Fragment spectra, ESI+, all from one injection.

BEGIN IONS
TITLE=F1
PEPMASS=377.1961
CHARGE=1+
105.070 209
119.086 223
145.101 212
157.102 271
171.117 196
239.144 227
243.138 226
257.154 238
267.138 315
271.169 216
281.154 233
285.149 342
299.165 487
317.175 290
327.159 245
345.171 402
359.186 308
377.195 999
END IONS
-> Ion formula C21H29O6+; adduct and structure open. Estimated probability 1.00. tR 568 s.
Fragment ions: 105.070: C8H9+ | 119.086: C9H11+ | 145.101: C11H13+ | 157.102: C12H13+ | 171.117: C13H15+ | 239.144: C17H19O+ | 243.138: C16H19O2+ | 257.154: C17H21O2+ | 267.138: C18H19O2+ | 271.169: C18H23O2+ | 281.154: C19H21O2+ (loss of C2H8O4) | 285.149: C18H21O3+ (loss of C3H8O3) | 299.165: C19H23O3+ (loss of C2H6O3) | 317.175: C19H25O4+ (loss of C2H4O2) | 327.159: C20H23O4+ (loss of CH6O2) | 345.171: C20H25O5+ (loss of CH4O) | 359.186: C21H27O5+ (loss of H2O) | 377.195: C21H29O6+ precursor

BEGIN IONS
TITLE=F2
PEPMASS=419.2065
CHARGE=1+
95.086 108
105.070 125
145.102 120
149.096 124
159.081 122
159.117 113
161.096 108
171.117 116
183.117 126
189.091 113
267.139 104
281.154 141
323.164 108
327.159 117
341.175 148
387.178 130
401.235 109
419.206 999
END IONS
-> Ion formula C23H31O7+; adduct and structure open. Estimated probability 0.95. tR 553 s.
Fragment ions: 95.086: C7H11+ | 105.070: C8H9+ | 145.102: C11H13+ | 149.096: C10H13O+ | 159.081: C11H11O+ | 159.117: C12H15+ | 161.096: C11H13O+ | 171.117: C13H15+ | 183.117: C14H15+ | 189.091: C12H13O2+ | 267.139: C18H19O2+ | 281.154: C19H21O2+ | 323.164: C21H23O3+ (loss of C2H8O4) | 327.159: C20H23O4+ (loss of C3H8O3) | 341.175: C21H25O4+ (loss of C2H6O3) | 419.206: C23H31O7+ precursor

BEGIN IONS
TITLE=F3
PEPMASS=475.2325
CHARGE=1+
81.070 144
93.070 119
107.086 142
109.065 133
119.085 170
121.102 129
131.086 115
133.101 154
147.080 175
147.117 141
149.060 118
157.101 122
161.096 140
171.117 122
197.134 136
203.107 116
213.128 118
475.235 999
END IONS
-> Ion formula C26H35O8+; adduct and structure open. Estimated probability 0.93. tR 560 s.
Ranked candidates for C26H34O8 [M+H]+: COC(=O)C1(C)OC(=O)C2C(C)(C1=O)C(C)=CC1C3(C)CCC(=O)C(C)(C)C3C(=O)C(O)C21C (0.11) | Picrasin A, COC1=CC(C)C2CC3OC(=O)CC4C(C)(C(=O)C5COC(=O)C5)CC(O)C(C2(C)C1=O)C34C (0.04) | not listed (0.85)
Fragment ions: 81.070: C6H9+ | 93.070: C7H9+ | 107.086: C8H11+ | 109.065: C7H9O+ | 119.085: C9H11+ | 121.102: C9H13+ | 131.086: C10H11+ | 133.101: C10H13+ | 147.080: C10H11O+ | 147.117: C11H15+ | 149.060: C9H9O2+ | 157.101: C12H13+ | 161.096: C11H13O+ | 171.117: C13H15+ | 197.134: C15H17+ | 203.107: C13H15O2+ | 213.128: C15H17O+ | 475.235: C26H35O8+ precursor

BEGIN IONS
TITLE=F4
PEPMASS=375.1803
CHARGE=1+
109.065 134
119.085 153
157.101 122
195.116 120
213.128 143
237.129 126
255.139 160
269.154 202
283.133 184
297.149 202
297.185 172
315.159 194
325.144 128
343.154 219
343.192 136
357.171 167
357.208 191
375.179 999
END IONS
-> Ion formula C21H27O6+; adduct and structure open. Estimated probability 1.00. tR 556 s.
Fragment ions: 109.065: C7H9O+ | 119.085: C9H11+ | 157.101: C12H13+ | 195.116: C15H15+ | 213.128: C15H17O+ | 237.129: C17H17O+ | 255.139: C17H19O2+ | 269.154: C18H21O2+ | 283.133: C18H19O3+ (loss of C3H8O3) | 297.149: C19H21O3+ (loss of C2H6O3) | 297.185: C20H25O2+ (loss of CH2O4) | 315.159: C19H23O4+ (loss of C2H4O2) | 325.144: C20H21O4+ (loss of CH6O2) | 343.154: C20H23O5+ (loss of CH4O) | 357.171: C21H25O5+ (loss of H2O) | 375.179: C21H27O6+ precursor

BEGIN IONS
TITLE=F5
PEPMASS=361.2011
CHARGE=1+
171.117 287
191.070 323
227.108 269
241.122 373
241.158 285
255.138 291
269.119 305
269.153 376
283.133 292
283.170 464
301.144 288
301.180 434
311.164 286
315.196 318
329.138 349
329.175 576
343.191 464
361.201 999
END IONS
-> Ion formula C21H29O5+; adduct and structure open. Estimated probability 1.00. tR 569 s.
Fragment ions: 171.117: C13H15+ | 191.070: C11H11O3+ | 227.108: C15H15O2+ | 241.122: C16H17O2+ | 241.158: C17H21O+ | 255.138: C17H19O2+ | 269.153: C18H21O2+ (loss of C3H8O3) | 283.133: C18H19O3+ (loss of C3H10O2) | 283.170: C19H23O2+ (loss of C2H6O3) | 301.144: C18H21O4+ (loss of C3H8O) | 301.180: C19H25O3+ (loss of C2H4O2) | 311.164: C20H23O3+ (loss of CH6O2) | 315.196: C20H27O3+ (loss of CH2O2) | 329.175: C20H25O4+ (loss of CH4O) | 343.191: C21H27O4+ (loss of H2O) | 361.201: C21H29O5+ precursor

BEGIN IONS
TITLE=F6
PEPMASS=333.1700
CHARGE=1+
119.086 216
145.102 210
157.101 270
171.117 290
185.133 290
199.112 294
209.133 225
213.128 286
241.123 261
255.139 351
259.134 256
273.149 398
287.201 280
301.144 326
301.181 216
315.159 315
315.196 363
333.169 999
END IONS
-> Ion formula C19H25O5+; adduct and structure open. Estimated probability 1.00. tR 557 s.
Fragment ions: 119.086: C9H11+ | 145.102: C11H13+ | 157.101: C12H13+ | 171.117: C13H15+ | 185.133: C14H17+ | 199.112: C14H15O+ | 209.133: C16H17+ | 213.128: C15H17O+ | 241.123: C16H17O2+ (loss of C3H8O3) | 255.139: C17H19O2+ (loss of C2H6O3) | 259.134: C16H19O3+ (loss of C3H6O2) | 273.149: C17H21O3+ (loss of C2H4O2) | 301.144: C18H21O4+ (loss of CH4O) | 315.159: C19H23O4+ (loss of H2O) | 333.169: C19H25O5+ precursor

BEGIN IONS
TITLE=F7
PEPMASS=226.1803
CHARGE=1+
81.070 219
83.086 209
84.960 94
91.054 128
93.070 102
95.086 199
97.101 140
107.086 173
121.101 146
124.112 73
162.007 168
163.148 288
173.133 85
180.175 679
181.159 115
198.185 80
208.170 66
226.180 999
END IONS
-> Level 3: related to the [M+H-H2O]+ ion of Brassylic acid, O=C(O)CCCCCCCCCCCC(=O)O, with +HN -O (-0.9840 Da). 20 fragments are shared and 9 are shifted. Ion formula C13H24NO2+. The formula is firmer than the structure. tR 555 s.
Fragment ions: 81.070: C6H9+ | 83.086: C6H11+ | 91.054: C7H7+ | 93.070: C7H9+ | 95.086: C7H11+ | 97.101: C7H13+ | 107.086: C8H11+ | 121.101: C9H13+ | 124.112: C8H14N+ | 163.148: C12H19+ (loss of CH5NO2) | 173.133: C13H17+ (loss of 2 H2O + NH3) | 180.175: C12H22N+ (loss of CH2O2) | 181.159: C12H21O+ (loss of CH3NO) | 208.170: C13H22NO+ (loss of H2O) | 226.180: C13H24NO2+ precursor

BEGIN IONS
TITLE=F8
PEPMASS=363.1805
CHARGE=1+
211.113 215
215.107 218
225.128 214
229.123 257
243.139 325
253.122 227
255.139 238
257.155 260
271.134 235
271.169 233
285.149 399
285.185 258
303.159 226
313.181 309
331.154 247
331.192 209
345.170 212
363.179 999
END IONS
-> Likely formula C20H26O6 ([M+H]+, ion C20H27O6+). Estimated probability 0.86. tR 556 s.
Fragment ions: 211.113: C15H15O+ | 215.107: C14H15O2+ | 225.128: C16H17O+ | 229.123: C15H17O2+ | 243.139: C16H19O2+ | 253.122: C17H17O2+ | 255.139: C17H19O2+ | 257.155: C17H21O2+ | 271.134: C17H19O3+ (loss of C3H8O3) | 271.169: C18H23O2+ (loss of C2H4O4) | 285.149: C18H21O3+ (loss of C2H6O3) | 285.185: C19H25O2+ (loss of CH2O4) | 303.159: C18H23O4+ (loss of C2H4O2) | 331.154: C19H23O5+ (loss of CH4O) | 345.170: C20H25O5+ (loss of H2O) | 363.179: C20H27O6+ precursor

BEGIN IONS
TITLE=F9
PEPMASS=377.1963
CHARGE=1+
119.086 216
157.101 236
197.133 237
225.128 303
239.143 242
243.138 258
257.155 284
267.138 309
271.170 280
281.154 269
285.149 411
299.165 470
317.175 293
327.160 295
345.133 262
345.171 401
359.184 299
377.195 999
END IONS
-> Ion formula C21H29O6+; adduct and structure open. Estimated probability 1.00. tR 562 s.
Fragment ions: 119.086: C9H11+ | 157.101: C12H13+ | 197.133: C15H17+ | 225.128: C16H17O+ | 239.143: C17H19O+ | 243.138: C16H19O2+ | 257.155: C17H21O2+ | 267.138: C18H19O2+ | 271.170: C18H23O2+ | 281.154: C19H21O2+ (loss of C2H8O4) | 285.149: C18H21O3+ (loss of C3H8O3) | 299.165: C19H23O3+ (loss of C2H6O3) | 317.175: C19H25O4+ (loss of C2H4O2) | 327.160: C20H23O4+ (loss of CH6O2) | 345.171: C20H25O5+ (loss of CH4O) | 377.195: C21H29O6+ precursor

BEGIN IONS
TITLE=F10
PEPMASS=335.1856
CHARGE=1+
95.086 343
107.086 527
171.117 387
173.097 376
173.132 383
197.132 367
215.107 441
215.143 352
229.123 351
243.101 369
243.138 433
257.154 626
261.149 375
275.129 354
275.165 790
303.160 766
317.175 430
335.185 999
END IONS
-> Ion formula C19H27O5+; adduct and structure open. Estimated probability 1.00. tR 564 s.
Fragment ions: 95.086: C7H11+ | 107.086: C8H11+ | 171.117: C13H15+ | 173.097: C12H13O+ | 173.132: C13H17+ | 197.132: C15H17+ | 215.107: C14H15O2+ | 215.143: C15H19O+ | 229.123: C15H17O2+ | 243.138: C16H19O2+ (loss of C3H8O3) | 257.154: C17H21O2+ (loss of C2H6O3) | 261.149: C16H21O3+ (loss of C3H6O2) | 275.129: C16H19O4+ (loss of C3H8O) | 275.165: C17H23O3+ (loss of C2H4O2) | 303.160: C18H23O4+ (loss of CH4O) | 317.175: C19H25O4+ (loss of H2O) | 335.185: C19H27O5+ precursor

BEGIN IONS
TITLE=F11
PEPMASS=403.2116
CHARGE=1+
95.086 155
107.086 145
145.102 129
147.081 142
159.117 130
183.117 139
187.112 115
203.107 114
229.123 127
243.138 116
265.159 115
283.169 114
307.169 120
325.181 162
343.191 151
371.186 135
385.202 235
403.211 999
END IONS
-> Ion formula C23H31O6+; adduct and structure open. Estimated probability 0.99. tR 562 s.
Fragment ions: 95.086: C7H11+ | 107.086: C8H11+ | 145.102: C11H13+ | 147.081: C10H11O+ | 159.117: C12H15+ | 183.117: C14H15+ | 187.112: C13H15O+ | 203.107: C13H15O2+ | 229.123: C15H17O2+ | 243.138: C16H19O2+ | 265.159: C19H21O+ | 283.169: C19H23O2+ | 307.169: C21H23O2+ (loss of C2H8O4) | 325.181: C21H25O3+ (loss of C2H6O3) | 343.191: C21H27O4+ (loss of C2H4O2) | 371.186: C22H27O5+ (loss of CH4O) | 385.202: C23H29O5+ (loss of H2O) | 403.211: C23H31O6+ precursor

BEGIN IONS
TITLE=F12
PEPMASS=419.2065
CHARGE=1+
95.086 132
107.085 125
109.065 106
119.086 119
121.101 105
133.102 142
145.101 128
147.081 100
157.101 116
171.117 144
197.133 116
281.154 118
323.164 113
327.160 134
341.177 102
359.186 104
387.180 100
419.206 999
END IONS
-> Ion formula C23H31O7+; adduct and structure open. Estimated probability 1.00. tR 558 s.
Fragment ions: 95.086: C7H11+ | 107.085: C8H11+ | 109.065: C7H9O+ | 119.086: C9H11+ | 121.101: C9H13+ | 133.102: C10H13+ | 145.101: C11H13+ | 147.081: C10H11O+ | 157.101: C12H13+ | 171.117: C13H15+ | 197.133: C15H17+ | 281.154: C19H21O2+ | 323.164: C21H23O3+ (loss of C2H8O4) | 327.160: C20H23O4+ (loss of C3H8O3) | 359.186: C21H27O5+ (loss of C2H4O2) | 387.180: C22H27O6+ (loss of CH4O) | 419.206: C23H31O7+ precursor

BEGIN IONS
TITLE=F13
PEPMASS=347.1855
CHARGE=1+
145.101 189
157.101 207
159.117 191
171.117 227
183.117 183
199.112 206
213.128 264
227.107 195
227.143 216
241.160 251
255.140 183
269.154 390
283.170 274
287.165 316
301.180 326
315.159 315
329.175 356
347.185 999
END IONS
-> Ion formula C20H27O5+; adduct and structure open. Estimated probability 1.00. tR 552 s.
Fragment ions: 145.101: C11H13+ | 157.101: C12H13+ | 159.117: C12H15+ | 171.117: C13H15+ | 183.117: C14H15+ | 199.112: C14H15O+ | 213.128: C15H17O+ | 227.107: C15H15O2+ | 227.143: C16H19O+ | 241.160: C17H21O+ | 269.154: C18H21O2+ (loss of C2H6O3) | 283.170: C19H23O2+ (loss of CH2O2 + H2O) | 287.165: C18H23O3+ (loss of C2H4O2) | 301.180: C19H25O3+ (loss of CH2O2) | 315.159: C19H23O4+ (loss of CH4O) | 329.175: C20H25O4+ (loss of H2O) | 347.185: C20H27O5+ precursor

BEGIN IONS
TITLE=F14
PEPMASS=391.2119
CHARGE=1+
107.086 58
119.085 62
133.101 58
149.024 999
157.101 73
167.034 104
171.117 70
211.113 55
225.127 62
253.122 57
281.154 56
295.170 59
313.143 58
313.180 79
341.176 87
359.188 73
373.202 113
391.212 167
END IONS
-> Ion formula C22H31O6+; adduct and structure open. Estimated probability 0.99. tR 567 s.
Fragment ions: 107.086: C8H11+ | 119.085: C9H11+ | 133.101: C10H13+ | 149.024: C8H5O3+ | 157.101: C12H13+ | 167.034: C8H7O4+ | 171.117: C13H15+ | 281.154: C19H21O2+ | 295.170: C20H23O2+ (loss of C2H8O4) | 313.143: C19H21O4+ (loss of C3H10O2) | 313.180: C20H25O3+ (loss of C2H6O3) | 341.176: C21H25O4+ (loss of CH6O2) | 373.202: C22H29O5+ (loss of H2O) | 391.212: C22H31O6+ precursor

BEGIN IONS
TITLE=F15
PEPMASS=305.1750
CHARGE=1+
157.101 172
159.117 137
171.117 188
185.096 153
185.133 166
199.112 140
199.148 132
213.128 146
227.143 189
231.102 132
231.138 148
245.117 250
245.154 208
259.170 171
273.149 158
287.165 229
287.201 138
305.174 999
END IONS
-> Ion formula C18H25O4+; adduct and structure open. Estimated probability 1.00. tR 559 s.
Fragment ions: 157.101: C12H13+ | 159.117: C12H15+ | 171.117: C13H15+ | 185.096: C13H13O+ | 185.133: C14H17+ | 199.112: C14H15O+ | 199.148: C15H19+ | 213.128: C15H17O+ (loss of C3H8O3) | 227.143: C16H19O+ (loss of C2H6O3) | 231.102: C14H15O3+ (loss of C4H10O) | 231.138: C15H19O2+ (loss of C3H6O2) | 245.117: C15H17O3+ (loss of C3H8O) | 245.154: C16H21O2+ (loss of C2H4O2) | 259.170: C17H23O2+ (loss of CH2O2) | 273.149: C17H21O3+ (loss of CH4O) | 287.165: C18H23O3+ (loss of H2O) | 305.174: C18H25O4+ precursor

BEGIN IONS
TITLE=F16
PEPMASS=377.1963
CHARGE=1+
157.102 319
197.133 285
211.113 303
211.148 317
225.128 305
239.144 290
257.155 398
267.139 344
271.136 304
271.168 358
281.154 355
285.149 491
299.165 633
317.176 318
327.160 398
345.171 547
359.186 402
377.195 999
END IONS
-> Likely formula C21H28O6 ([M+H]+, ion C21H29O6+). Class: Prenol lipids. Estimated probability 0.86. tR 556 s.
Fragment ions: 157.102: C12H13+ | 197.133: C15H17+ | 211.148: C16H19+ | 225.128: C16H17O+ | 239.144: C17H19O+ | 257.155: C17H21O2+ | 267.139: C18H19O2+ | 281.154: C19H21O2+ (loss of C2H8O4) | 285.149: C18H21O3+ (loss of C3H8O3) | 299.165: C19H23O3+ (loss of C2H6O3) | 317.176: C19H25O4+ (loss of C2H4O2) | 327.160: C20H23O4+ (loss of CH6O2) | 345.171: C20H25O5+ (loss of CH4O) | 359.186: C21H27O5+ (loss of H2O) | 377.195: C21H29O6+ precursor

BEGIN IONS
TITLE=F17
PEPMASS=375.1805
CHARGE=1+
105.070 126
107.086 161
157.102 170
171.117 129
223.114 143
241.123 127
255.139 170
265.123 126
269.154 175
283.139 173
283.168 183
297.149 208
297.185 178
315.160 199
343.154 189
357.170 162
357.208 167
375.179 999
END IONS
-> Ion formula C21H27O6+; adduct and structure open. Estimated probability 1.00. tR 564 s.
Fragment ions: 105.070: C8H9+ | 107.086: C8H11+ | 157.102: C12H13+ | 171.117: C13H15+ | 241.123: C16H17O2+ | 255.139: C17H19O2+ | 265.123: C18H17O2+ | 269.154: C18H21O2+ | 297.149: C19H21O3+ (loss of C2H6O3) | 297.185: C20H25O2+ (loss of CH2O4) | 315.160: C19H23O4+ (loss of C2H4O2) | 343.154: C20H23O5+ (loss of CH4O) | 357.170: C21H25O5+ (loss of H2O) | 375.179: C21H27O6+ precursor

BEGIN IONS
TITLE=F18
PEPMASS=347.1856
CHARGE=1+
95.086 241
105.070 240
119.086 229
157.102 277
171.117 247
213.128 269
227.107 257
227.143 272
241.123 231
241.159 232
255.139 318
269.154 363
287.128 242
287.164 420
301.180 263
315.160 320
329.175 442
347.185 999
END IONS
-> Ion formula C20H27O5+; adduct and structure open. Estimated probability 1.00. tR 558 s.
Fragment ions: 95.086: C7H11+ | 105.070: C8H9+ | 119.086: C9H11+ | 157.102: C12H13+ | 171.117: C13H15+ | 213.128: C15H17O+ | 227.107: C15H15O2+ | 227.143: C16H19O+ | 241.123: C16H17O2+ | 241.159: C17H21O+ | 255.139: C17H19O2+ (loss of C3H8O3) | 269.154: C18H21O2+ (loss of C2H6O3) | 287.128: C17H19O4+ (loss of C3H8O) | 287.164: C18H23O3+ (loss of C2H4O2) | 301.180: C19H25O3+ (loss of CH2O2) | 315.160: C19H23O4+ (loss of CH4O) | 329.175: C20H25O4+ (loss of H2O) | 347.185: C20H27O5+ precursor

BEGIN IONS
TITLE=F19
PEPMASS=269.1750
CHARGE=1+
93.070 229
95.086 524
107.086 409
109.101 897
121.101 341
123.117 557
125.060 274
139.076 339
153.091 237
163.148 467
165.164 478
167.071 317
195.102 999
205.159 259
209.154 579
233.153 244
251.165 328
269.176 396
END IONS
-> Ion formula C15H25O4+; adduct and structure open. Estimated probability 1.00. tR 572 s.
Fragment ions: 93.070: C7H9+ | 95.086: C7H11+ | 107.086: C8H11+ | 109.101: C8H13+ | 121.101: C9H13+ | 123.117: C9H15+ | 125.060: C7H9O2+ | 139.076: C8H11O2+ | 153.091: C9H13O2+ | 163.148: C12H19+ | 165.164: C12H21+ | 167.071: C9H11O3+ | 195.102: C11H15O3+ (loss of C4H10O) | 205.159: C14H21O+ (loss of CH2O2 + H2O) | 209.154: C13H21O2+ (loss of C2H4O2) | 233.153: C15H21O2+ (loss of 2 H2O) | 251.165: C15H23O3+ (loss of H2O) | 269.176: C15H25O4+ precursor

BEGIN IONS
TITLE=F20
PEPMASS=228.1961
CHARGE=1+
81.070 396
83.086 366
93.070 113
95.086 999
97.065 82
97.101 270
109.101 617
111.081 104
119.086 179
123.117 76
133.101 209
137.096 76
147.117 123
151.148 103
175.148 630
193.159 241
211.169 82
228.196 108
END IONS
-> Ion formula C13H26NO2+; adduct and structure open. Class: Fatty Acyls. Estimated probability 1.00. tR 561 s.
Fragment ions: 81.070: C6H9+ | 83.086: C6H11+ | 93.070: C7H9+ | 95.086: C7H11+ | 97.065: C6H9O+ | 97.101: C7H13+ | 109.101: C8H13+ | 111.081: C7H11O+ | 119.086: C9H11+ | 123.117: C9H15+ | 133.101: C10H13+ (loss of C3H13NO2) | 147.117: C11H15+ (loss of C2H11NO2) | 151.148: C11H19+ (loss of C2H7NO2) | 175.148: C13H19+ (loss of 2 H2O + NH3) | 193.159: C13H21O+ (loss of H2O + NH3) | 211.169: C13H23O2+ (loss of NH3) | 228.196: C13H26NO2+ precursor

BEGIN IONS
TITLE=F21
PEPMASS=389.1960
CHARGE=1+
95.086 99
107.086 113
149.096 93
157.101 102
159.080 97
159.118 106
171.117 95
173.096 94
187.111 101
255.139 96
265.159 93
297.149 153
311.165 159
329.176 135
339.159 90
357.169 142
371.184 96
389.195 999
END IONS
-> Ion formula C22H29O6+; adduct and structure open. Estimated probability 1.00. tR 570 s.
Fragment ions: 95.086: C7H11+ | 107.086: C8H11+ | 149.096: C10H13O+ | 157.101: C12H13+ | 159.080: C11H11O+ | 159.118: C12H15+ | 171.117: C13H15+ | 173.096: C12H13O+ | 187.111: C13H15O+ | 255.139: C17H19O2+ | 265.159: C19H21O+ | 297.149: C19H21O3+ (loss of C3H8O3) | 311.165: C20H23O3+ (loss of C2H6O3) | 329.176: C20H25O4+ (loss of C2H4O2) | 339.159: C21H23O4+ (loss of CH6O2) | 357.169: C21H25O5+ (loss of CH4O) | 389.195: C22H29O6+ precursor

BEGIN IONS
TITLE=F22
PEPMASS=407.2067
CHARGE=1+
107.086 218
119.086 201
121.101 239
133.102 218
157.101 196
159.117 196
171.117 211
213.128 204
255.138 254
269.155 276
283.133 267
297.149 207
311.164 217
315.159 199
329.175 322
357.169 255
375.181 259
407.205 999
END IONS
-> Likely formula C22H30O7 ([M+H]+, ion C22H31O7+). Estimated probability 0.89. tR 557 s.
Fragment ions: 107.086: C8H11+ | 119.086: C9H11+ | 121.101: C9H13+ | 133.102: C10H13+ | 157.101: C12H13+ | 159.117: C12H15+ | 171.117: C13H15+ | 213.128: C15H17O+ | 255.138: C17H19O2+ | 269.155: C18H21O2+ | 297.149: C19H21O3+ | 311.164: C20H23O3+ (loss of C2H8O4) | 315.159: C19H23O4+ (loss of C3H8O3) | 329.175: C20H25O4+ (loss of C2H6O3) | 357.169: C21H25O5+ (loss of CH6O2) | 375.181: C21H27O6+ (loss of CH4O) | 407.205: C22H31O7+ precursor

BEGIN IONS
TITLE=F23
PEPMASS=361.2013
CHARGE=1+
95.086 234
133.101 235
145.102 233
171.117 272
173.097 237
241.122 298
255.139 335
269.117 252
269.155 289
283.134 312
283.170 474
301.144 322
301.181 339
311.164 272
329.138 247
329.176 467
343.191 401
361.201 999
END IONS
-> Ion formula C21H29O5+; adduct and structure open. Estimated probability 0.99. tR 563 s.
Fragment ions: 95.086: C7H11+ | 133.101: C10H13+ | 145.102: C11H13+ | 171.117: C13H15+ | 173.097: C12H13O+ | 255.139: C17H19O2+ | 269.155: C18H21O2+ (loss of C3H8O3) | 283.134: C18H19O3+ (loss of C3H10O2) | 283.170: C19H23O2+ (loss of C2H6O3) | 301.144: C18H21O4+ (loss of C3H8O) | 301.181: C19H25O3+ (loss of C2H4O2) | 311.164: C20H23O3+ (loss of CH6O2) | 329.176: C20H25O4+ (loss of CH4O) | 343.191: C21H27O4+ (loss of H2O) | 361.201: C21H29O5+ precursor

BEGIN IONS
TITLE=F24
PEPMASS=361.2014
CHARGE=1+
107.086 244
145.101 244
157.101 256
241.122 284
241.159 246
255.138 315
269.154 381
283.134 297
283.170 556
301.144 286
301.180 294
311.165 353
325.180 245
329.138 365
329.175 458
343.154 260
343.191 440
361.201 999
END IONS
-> Ion formula C21H29O5+; adduct and structure open. Estimated probability 1.00. tR 557 s.
Fragment ions: 107.086: C8H11+ | 145.101: C11H13+ | 157.101: C12H13+ | 241.122: C16H17O2+ | 241.159: C17H21O+ | 255.138: C17H19O2+ | 269.154: C18H21O2+ (loss of C3H8O3) | 283.134: C18H19O3+ (loss of C3H10O2) | 283.170: C19H23O2+ (loss of C2H6O3) | 301.144: C18H21O4+ (loss of C3H8O) | 301.180: C19H25O3+ (loss of C2H4O2) | 311.165: C20H23O3+ (loss of CH6O2) | 325.180: C21H25O3+ (loss of 2 H2O) | 329.175: C20H25O4+ (loss of CH4O) | 343.191: C21H27O4+ (loss of H2O) | 361.201: C21H29O5+ precursor

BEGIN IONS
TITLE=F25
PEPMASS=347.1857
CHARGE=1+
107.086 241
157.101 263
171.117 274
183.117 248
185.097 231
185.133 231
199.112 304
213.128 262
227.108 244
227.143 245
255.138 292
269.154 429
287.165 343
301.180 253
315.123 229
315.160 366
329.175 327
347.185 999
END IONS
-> Ion formula C20H27O5+; adduct and structure open. Estimated probability 1.00. tR 564 s.
Fragment ions: 107.086: C8H11+ | 157.101: C12H13+ | 171.117: C13H15+ | 183.117: C14H15+ | 185.097: C13H13O+ | 185.133: C14H17+ | 199.112: C14H15O+ | 213.128: C15H17O+ | 227.108: C15H15O2+ | 227.143: C16H19O+ | 255.138: C17H19O2+ (loss of C3H8O3) | 269.154: C18H21O2+ (loss of C2H6O3) | 287.165: C18H23O3+ (loss of C2H4O2) | 301.180: C19H25O3+ (loss of CH2O2) | 315.160: C19H23O4+ (loss of CH4O) | 329.175: C20H25O4+ (loss of H2O) | 347.185: C20H27O5+ precursor

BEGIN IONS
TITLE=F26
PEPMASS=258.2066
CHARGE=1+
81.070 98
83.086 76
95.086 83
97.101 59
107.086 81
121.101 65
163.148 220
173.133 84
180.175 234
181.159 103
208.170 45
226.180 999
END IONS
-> Likely formula C14H27NO3 ([M+H]+, ion C14H28NO3+). Class: Fatty Acyls. Estimated probability 0.99. tR 554 s.
Ranked candidates for C14H27NO3 [M+H]+: COC(=O)CCCCCCCCCCCC(N)=O (in silico) (0.09) | 14-amino-14-oxotetradecanoic acid, NC(=O)CCCCCCCCCCCCC(=O)O (in silico) (0.03) | not listed (0.88)
Fragment ions: 81.070: C6H9+ | 83.086: C6H11+ | 95.086: C7H11+ | 97.101: C7H13+ | 107.086: C8H11+ | 121.101: C9H13+ | 163.148: C12H19+ (loss of C2H9NO3) | 173.133: C13H17+ (loss of CH11NO3) | 180.175: C12H22N+ (loss of C2H6O3) | 181.159: C12H21O+ (loss of C2H7NO2) | 208.170: C13H22NO+ (loss of CH6O2) | 226.180: C13H24NO2+ (loss of CH4O)

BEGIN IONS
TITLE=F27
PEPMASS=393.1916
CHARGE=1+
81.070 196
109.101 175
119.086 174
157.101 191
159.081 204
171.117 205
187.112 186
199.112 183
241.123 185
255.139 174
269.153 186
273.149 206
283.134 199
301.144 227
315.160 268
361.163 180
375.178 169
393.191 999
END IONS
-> Ion formula C21H29O7+; adduct and structure open. Estimated probability 0.91. tR 559 s.
Fragment ions: 81.070: C6H9+ | 109.101: C8H13+ | 119.086: C9H11+ | 157.101: C12H13+ | 159.081: C11H11O+ | 171.117: C13H15+ | 187.112: C13H15O+ | 199.112: C14H15O+ | 241.123: C16H17O2+ | 269.153: C18H21O2+ | 273.149: C17H21O3+ | 283.134: C18H19O3+ | 301.144: C18H21O4+ (loss of C3H8O3) | 315.160: C19H23O4+ (loss of C2H6O3) | 393.191: C21H29O7+ precursor

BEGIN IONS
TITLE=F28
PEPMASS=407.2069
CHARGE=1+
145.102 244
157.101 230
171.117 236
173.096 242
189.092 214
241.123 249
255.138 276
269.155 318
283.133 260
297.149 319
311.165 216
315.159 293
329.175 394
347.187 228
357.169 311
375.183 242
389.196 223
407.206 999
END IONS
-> Likely formula C22H30O7 ([M+H]+, ion C22H31O7+). Estimated probability 0.86. tR 551 s.
Fragment ions: 145.102: C11H13+ | 157.101: C12H13+ | 171.117: C13H15+ | 173.096: C12H13O+ | 189.092: C12H13O2+ | 241.123: C16H17O2+ | 255.138: C17H19O2+ | 269.155: C18H21O2+ | 297.149: C19H21O3+ | 311.165: C20H23O3+ (loss of C2H8O4) | 315.159: C19H23O4+ (loss of C3H8O3) | 329.175: C20H25O4+ (loss of C2H6O3) | 347.187: C20H27O5+ (loss of C2H4O2) | 357.169: C21H25O5+ (loss of CH6O2) | 389.196: C22H29O6+ (loss of H2O) | 407.206: C22H31O7+ precursor

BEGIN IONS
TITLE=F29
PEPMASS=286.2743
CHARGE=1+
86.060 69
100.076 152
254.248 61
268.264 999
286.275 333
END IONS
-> Likely formula C17H35NO2 ([M+H]+, ion C17H36NO2+). Estimated probability 0.89. tR 571 s.
Fragment ions: 86.060: C4H8NO+ | 100.076: C5H10NO+ | 254.248: C16H32NO+ (loss of CH4O) | 268.264: C17H34NO+ (loss of H2O) | 286.275: C17H36NO2+ precursor

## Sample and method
Source given for the study: environmental samples
Acquired on: Q Exactive
Extract: solid phase extraction (PPL), methanol
Method: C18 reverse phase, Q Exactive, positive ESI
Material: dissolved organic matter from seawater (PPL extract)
Dataset: Lab ETNP 2017 and 2018
